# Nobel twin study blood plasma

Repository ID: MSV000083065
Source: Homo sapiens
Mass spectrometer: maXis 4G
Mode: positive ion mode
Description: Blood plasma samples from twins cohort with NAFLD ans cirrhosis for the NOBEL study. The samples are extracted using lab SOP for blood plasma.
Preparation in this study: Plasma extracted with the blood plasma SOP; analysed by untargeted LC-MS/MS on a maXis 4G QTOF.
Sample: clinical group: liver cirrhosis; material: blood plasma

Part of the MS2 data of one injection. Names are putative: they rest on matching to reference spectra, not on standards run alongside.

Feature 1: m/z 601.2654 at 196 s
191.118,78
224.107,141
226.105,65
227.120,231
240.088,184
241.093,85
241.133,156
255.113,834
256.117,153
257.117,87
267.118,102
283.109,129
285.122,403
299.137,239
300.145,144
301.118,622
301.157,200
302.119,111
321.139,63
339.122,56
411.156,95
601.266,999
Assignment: Main product ions: 301.118 C16H17N2O4+, 285.122 C16H17N2O3+, 255.113 C15H15N2O2+. Likely formula C33H36N4O7 ([M+H]+, ion C33H37N4O7+). Likely class: Tetrapyrroles and derivatives. Confidence 0.93.

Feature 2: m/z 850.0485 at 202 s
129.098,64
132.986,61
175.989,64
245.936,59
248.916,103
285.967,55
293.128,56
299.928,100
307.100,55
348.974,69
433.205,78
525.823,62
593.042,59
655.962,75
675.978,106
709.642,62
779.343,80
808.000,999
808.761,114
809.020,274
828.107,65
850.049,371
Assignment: Not annotated.

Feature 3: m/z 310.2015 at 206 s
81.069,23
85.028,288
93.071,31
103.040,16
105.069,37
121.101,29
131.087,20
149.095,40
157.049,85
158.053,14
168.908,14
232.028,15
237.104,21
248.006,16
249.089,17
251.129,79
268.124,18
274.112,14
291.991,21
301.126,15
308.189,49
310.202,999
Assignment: Peaks explained: 157.049 C7H9O4+, 149.095 C10H13O+, 121.101 C9H13+, 105.069 C8H9+, 93.071 C7H9+, 85.028 C4H5O2+. The ion is C17H28NO4+. Likely class: Fatty Acyls. Confidence 1.00.

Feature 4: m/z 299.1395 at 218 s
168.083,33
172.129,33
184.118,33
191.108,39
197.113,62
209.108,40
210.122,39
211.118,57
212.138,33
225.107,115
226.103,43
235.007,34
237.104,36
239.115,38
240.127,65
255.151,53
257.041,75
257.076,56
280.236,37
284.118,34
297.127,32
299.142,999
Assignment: No annotation.

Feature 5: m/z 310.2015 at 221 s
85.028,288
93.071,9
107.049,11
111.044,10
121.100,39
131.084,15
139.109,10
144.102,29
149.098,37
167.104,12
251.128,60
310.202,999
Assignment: Fragments: 251.128 C14H19O4+, 144.102 C7H14NO2+, 121.100 C9H13+, 85.028 C4H5O2+. Lipid: CAR 10:3 (C17H27NO4, [M+H]+).

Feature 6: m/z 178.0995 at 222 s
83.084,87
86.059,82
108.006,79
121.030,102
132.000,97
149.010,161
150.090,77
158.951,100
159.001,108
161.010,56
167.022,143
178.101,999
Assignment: No confident match or formula.

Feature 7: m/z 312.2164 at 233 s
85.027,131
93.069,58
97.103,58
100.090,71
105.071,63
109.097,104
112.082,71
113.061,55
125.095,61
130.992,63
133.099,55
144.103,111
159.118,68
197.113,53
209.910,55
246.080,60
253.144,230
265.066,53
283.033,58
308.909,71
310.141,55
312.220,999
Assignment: Fragment formulas: 253.144 C14H21O4+, 144.103 C7H14NO2+, 125.095 C8H13O+. Lipid: CAR 10:2 (C17H29NO4, [M+H]+).

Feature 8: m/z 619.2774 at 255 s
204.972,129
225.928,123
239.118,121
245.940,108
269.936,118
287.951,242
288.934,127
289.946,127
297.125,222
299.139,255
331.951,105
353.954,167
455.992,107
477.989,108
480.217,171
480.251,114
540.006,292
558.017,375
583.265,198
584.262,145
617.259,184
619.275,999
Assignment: No confident match or formula.

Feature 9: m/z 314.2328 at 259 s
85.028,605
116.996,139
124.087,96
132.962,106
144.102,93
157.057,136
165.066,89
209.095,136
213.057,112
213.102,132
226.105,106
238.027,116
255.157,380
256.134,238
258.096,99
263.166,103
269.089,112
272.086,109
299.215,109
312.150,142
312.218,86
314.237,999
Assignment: Fragment formulas: 144.102 C7H14NO2+, 85.028 C4H5O2+. [M+H]+ of CAR 10:1, C17H31NO4 (rule-based lipid annotation). Double-bond position and branching are not determined.

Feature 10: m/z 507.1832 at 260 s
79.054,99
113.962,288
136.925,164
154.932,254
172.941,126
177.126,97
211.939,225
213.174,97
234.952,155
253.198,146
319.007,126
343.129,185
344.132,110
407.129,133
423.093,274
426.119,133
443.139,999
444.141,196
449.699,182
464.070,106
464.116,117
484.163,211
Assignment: Unassigned.

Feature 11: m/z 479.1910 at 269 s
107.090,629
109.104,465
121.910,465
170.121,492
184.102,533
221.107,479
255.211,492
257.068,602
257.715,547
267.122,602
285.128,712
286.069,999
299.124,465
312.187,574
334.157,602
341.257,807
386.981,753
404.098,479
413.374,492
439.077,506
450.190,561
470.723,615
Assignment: Unknown.

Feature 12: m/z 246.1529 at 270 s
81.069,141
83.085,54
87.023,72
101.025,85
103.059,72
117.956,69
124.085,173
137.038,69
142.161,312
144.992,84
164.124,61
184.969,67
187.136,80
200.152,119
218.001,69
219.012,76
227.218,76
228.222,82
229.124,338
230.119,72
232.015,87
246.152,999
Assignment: Unassigned.

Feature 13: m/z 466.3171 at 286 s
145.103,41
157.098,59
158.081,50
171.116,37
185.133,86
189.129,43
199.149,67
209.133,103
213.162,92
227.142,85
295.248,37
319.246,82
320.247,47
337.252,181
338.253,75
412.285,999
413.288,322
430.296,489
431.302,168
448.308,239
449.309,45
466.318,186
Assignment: Fragment formulas: 430.296 C26H40NO4+, 412.285 C26H38NO3+, 337.252 C24H33O+, 185.133 C14H17+. C26H43NO6, seen as [M+H]+. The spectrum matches glycocholic acid, CC(CCC(=O)NCC(=O)O)C1CCC2C3C(O)CC4CC(O)CCC4(C)C3CC(O)C12C (MSI level 2). Belongs to Steroids and steroid derivatives.

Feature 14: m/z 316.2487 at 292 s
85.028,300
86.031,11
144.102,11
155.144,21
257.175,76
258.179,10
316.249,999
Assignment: Assigned ions: 257.175 C14H25O4+, 85.028 C4H5O2+. Fragments are those of a acylcarnitine. Mass fits CAR 10:0, C17H33NO4, as [M+H]+.

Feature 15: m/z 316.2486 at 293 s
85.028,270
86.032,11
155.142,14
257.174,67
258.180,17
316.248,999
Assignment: Main product ions: 257.174 C14H25O4+, 155.142 C10H19O+, 85.028 C4H5O2+. acylcarnitine; CAR 10:0; C17H33NO4; [M+H]+. Branching and the place of the chain on the backbone are not determined.

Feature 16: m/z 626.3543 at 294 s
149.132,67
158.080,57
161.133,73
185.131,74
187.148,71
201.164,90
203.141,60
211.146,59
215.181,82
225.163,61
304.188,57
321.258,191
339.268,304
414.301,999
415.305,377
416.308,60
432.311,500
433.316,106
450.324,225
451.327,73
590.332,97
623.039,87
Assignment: Main product ions: 590.332 C32H48NO9+, 432.311 C26H42NO4+, 414.301 C26H40NO3+, 339.268 C24H35O+, 321.258 C24H33+, 201.164 C15H21+. Likely formula C32H51NO11 ([M+H]+, ion C32H52NO11+). Likely class: Steroids and steroid derivatives. Confidence 0.94.
Possible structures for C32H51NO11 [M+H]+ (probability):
  Glycochenodeoxycholic acid 3-glucuronide, CC(CCC(=O)NCC(=O)O)C1CCC2C3C(O)CC4CC(OC5OC(C(=O)O)C(O)C(O)C5O)CCC4(C)C3CCC12C 14%
  CC(CCC(=O)NCC(=O)O)C1CCC2C3CCC4CC(OC5OC(C(=O)O)C(O)C(O)C5O)CCC4(C)C3CC(O)C12C (in silico) 8%
  something else 78%

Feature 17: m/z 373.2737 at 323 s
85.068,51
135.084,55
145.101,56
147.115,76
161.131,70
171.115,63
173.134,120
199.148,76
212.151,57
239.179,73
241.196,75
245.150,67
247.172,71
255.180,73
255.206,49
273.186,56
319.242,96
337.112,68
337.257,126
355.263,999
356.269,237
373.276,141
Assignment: Main product ions: 355.263 C24H35O2+, 319.242 C24H31+, 241.196 C18H25+, 199.148 C15H19+. The ion is C24H37O3+. Likely class: Steroids and steroid derivatives. Confidence 1.00.

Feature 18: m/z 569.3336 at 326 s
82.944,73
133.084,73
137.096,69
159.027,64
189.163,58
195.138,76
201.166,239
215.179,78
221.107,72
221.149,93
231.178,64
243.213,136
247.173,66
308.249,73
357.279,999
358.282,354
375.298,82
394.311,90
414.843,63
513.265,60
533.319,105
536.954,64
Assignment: Assigned ions: 357.279 C24H37O2+, 215.179 C16H23+, 195.138 C12H19O2+, 137.096 C9H13O+. The ion is C30H49O10+. Likely class: Steroids and steroid derivatives. Confidence 0.92.

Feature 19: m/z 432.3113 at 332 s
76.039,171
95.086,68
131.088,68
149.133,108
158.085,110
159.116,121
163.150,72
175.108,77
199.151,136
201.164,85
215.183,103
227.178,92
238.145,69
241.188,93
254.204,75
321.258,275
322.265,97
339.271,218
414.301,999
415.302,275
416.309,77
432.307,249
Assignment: Main product ions: 414.301 C26H40NO3+, 321.258 C24H33+, 76.039 C2H6NO2+. The ion is C26H42NO4+. Confidence 1.00.

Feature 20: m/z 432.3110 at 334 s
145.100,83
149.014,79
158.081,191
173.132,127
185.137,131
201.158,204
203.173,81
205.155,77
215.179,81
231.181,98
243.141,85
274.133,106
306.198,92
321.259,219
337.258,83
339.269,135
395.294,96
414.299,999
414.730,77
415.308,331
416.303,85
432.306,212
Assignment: Assigned ions: 414.299 C26H40NO3+, 339.269 C24H35O+, 321.259 C24H33+, 158.081 C7H12NO3+. The ion is C26H42NO4+. Confidence 1.00.

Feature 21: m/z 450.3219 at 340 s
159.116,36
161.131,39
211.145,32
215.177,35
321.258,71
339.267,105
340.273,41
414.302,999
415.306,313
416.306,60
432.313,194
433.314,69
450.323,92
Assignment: Main product ions: 339.267 C24H35O+, 321.258 C24H33+. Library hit: Glycoursodeoxycholic acid; C26H43NO5; [M+H]+; CC(CCC(=O)NCC(=O)O)C1CCC2C3C(O)CC4CC(O)CCC4(C)C3CCC12C. (Lipids and lipid-like molecules / Steroids and steroid derivatives)

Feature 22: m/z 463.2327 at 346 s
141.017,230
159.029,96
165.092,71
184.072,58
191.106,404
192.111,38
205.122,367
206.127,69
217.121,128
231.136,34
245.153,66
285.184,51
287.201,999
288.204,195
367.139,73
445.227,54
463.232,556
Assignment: Main product ions: 367.139 C18H23O8+, 287.201 C19H27O2+, 205.122 C13H17O2+, 191.106 C12H15O2+, 159.029 C6H7O5+, 141.017 C6H5O4+. The ion is C25H35O8+. Confidence 0.98.

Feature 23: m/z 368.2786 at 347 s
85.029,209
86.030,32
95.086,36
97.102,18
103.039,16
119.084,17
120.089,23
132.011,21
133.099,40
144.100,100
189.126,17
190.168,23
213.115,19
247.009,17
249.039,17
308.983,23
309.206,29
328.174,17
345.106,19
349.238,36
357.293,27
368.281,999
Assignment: Fragment formulas: 309.206 C18H29O4+, 95.086 C7H11+, 85.029 C4H5O2+. CAR 14:2, C21H37NO4, [M+H]+; acylcarnitine by its class-specific fragments.

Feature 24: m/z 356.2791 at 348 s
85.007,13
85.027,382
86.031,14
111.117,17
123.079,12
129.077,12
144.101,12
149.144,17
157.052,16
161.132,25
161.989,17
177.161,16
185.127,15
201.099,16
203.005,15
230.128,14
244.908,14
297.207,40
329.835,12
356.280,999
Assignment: Lipid: CAR 13:1 (C20H37NO4, [M+H]+).

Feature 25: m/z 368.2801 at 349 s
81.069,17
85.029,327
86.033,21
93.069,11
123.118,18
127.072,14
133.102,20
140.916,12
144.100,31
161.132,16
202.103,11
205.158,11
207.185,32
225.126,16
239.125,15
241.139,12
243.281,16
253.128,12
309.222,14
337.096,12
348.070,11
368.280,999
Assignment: Fragment formulas: 161.132 C12H17+, 85.029 C4H5O2+. The ion is C21H38NO4+. Likely class: Fatty Acyls. Confidence 0.99.
